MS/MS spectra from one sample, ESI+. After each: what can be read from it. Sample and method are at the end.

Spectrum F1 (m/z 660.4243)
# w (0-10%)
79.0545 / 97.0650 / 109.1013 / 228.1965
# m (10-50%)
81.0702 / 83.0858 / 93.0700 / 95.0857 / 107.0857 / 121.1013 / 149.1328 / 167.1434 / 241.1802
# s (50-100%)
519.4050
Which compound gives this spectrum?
The ion is C34H63NO9P+. Likely class: Glycerophospholipids. Retention time: 317 s.
Annotated peaks: 79.0545: C6H7+; 81.0702: C6H9+; 83.0858: C6H11+; 93.0700: C7H9+; 95.0857: C7H11+; 97.0650: C6H9O+; 107.0857: C8H11+; 109.1013: C8H13+; 121.1013: C9H13+; 149.1328: C11H17+; 167.1434: C11H19O+; 228.1965: C13H26NO2+; 241.1802: C14H25O3+; 519.4050: C32H55O5+ (loss of C2H8NO4P)

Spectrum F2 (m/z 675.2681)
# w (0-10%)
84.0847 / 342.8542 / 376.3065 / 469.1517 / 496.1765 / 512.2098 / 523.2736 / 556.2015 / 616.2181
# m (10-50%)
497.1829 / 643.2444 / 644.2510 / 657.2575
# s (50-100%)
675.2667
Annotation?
Ion C38H40N2NaO8+; neutral C38H40N2O8, RDBE 20; structure open. Retention time: 279 s.
Annotated peaks: 469.1517: C29H22N2NaO3+; 496.1765: C30H26NO6+ (loss of C8H14NNaO2); 497.1829: C31H26N2NaO3+ (loss of C7H14O5); 616.2181: C35H33N2NaO7+•; 643.2444: C37H36N2NaO7+ (loss of CH4O); 644.2510: C37H37N2NaO7+•; 657.2575: C38H38N2NaO7+ (loss of H2O); 675.2667: precursor

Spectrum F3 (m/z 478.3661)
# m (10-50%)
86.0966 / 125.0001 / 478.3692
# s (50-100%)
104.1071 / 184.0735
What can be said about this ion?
The ion is C25H53NO5P+. Likely class: Glycerophospholipids. Retention time: 312 s.
Annotated peaks: 86.0966: C5H12N+; 104.1071: C5H14NO+; 125.0001: C2H6O4P+; 184.0735: C5H15NO4P+; 478.3692: precursor

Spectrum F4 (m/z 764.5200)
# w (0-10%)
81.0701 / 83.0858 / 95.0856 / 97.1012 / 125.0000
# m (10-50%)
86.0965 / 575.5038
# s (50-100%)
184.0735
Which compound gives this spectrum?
The ion is C43H75NO8P+. Retention time: 332 s.
Annotated peaks: 81.0701: C6H9+; 83.0858: C6H11+; 86.0965: C5H12N+; 95.0856: C7H11+; 97.1012: C7H13+; 125.0000: C2H6O4P+; 184.0735: C5H15NO4P+; 575.5038: C37H67O4+ (loss of C6H8NO4P)

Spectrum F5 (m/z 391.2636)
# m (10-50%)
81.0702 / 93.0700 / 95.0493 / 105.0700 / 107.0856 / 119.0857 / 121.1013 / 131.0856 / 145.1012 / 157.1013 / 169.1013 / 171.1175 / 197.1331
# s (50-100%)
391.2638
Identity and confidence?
Best ion formula, uncertain: C27H35O2+. Retention time: 308 s.
Annotated peaks: 81.0702: C6H9+; 93.0700: C7H9+; 95.0493: C6H7O+; 105.0700: C8H9+; 107.0856: C8H11+; 119.0857: C9H11+; 121.1013: C9H13+; 131.0856: C10H11+; 145.1012: C11H13+; 157.1013: C12H13+; 169.1013: C13H13+; 171.1175: C13H15+; 197.1331: C15H17+ (loss of C12H18O2); 391.2638: precursor

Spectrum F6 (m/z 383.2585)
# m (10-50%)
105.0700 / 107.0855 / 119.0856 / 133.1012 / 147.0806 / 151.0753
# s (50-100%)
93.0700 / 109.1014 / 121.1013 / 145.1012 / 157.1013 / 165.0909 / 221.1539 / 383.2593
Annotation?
The ion is C25H35O3+. Retention time: 320 s.
Annotated peaks: 93.0700: C7H9+; 105.0700: C8H9+; 107.0855: C8H11+; 109.1014: C8H13+; 119.0856: C9H11+; 121.1013: C9H13+; 133.1012: C10H13+; 145.1012: C11H13+; 147.0806: C10H11O+; 151.0753: C9H11O2+; 157.1013: C12H13+; 165.0909: C10H13O2+; 221.1539: C14H21O2+ (loss of C11H14O); 383.2593: precursor

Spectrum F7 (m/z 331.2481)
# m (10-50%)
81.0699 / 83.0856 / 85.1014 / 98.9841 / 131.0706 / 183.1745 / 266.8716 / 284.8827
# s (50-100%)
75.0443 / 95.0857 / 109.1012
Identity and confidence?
The ion is C18H35O5+. Retention time: 300 s.
Annotated peaks: 75.0443: C3H7O2+; 81.0699: C6H9+; 83.0856: C6H11+; 85.1014: C6H13+; 95.0857: C7H11+; 109.1012: C8H13+; 131.0706: C6H11O3+; 183.1745: C12H23O+ (loss of C6H12O4)
Structure candidates for C18H36O6 [M+H-H2O]+, most likely first: [3-(2,3-dihydroxypropoxy)-2-hydroxypropyl] dodecanoate, CCCCCCCCCCCC(=O)OCC(O)COCC(O)CO (0.15); not listed (0.85)

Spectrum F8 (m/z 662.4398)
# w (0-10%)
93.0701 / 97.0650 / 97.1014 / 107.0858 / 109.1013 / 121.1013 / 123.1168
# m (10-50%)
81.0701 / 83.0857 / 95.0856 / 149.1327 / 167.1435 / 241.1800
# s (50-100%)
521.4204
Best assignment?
The ion is C34H65NO9P+. Likely class: Glycerophospholipids. Retention time: 325 s.
Annotated peaks: 81.0701: C6H9+; 83.0857: C6H11+; 93.0701: C7H9+; 95.0856: C7H11+; 97.0650: C6H9O+; 97.1014: C7H13+; 107.0858: C8H11+; 109.1013: C8H13+; 121.1013: C9H13+; 123.1168: C9H15+; 149.1327: C11H17+; 167.1435: C11H19O+; 241.1800: C14H25O3+; 521.4204: C32H57O5+ (loss of C2H8NO4P)

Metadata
Organism or sample type: Cucumis melo
Instrument: Q Exactive
Run details: material: leaf 3; treatment: Pseudomonas 1606
Project: bacterized plants
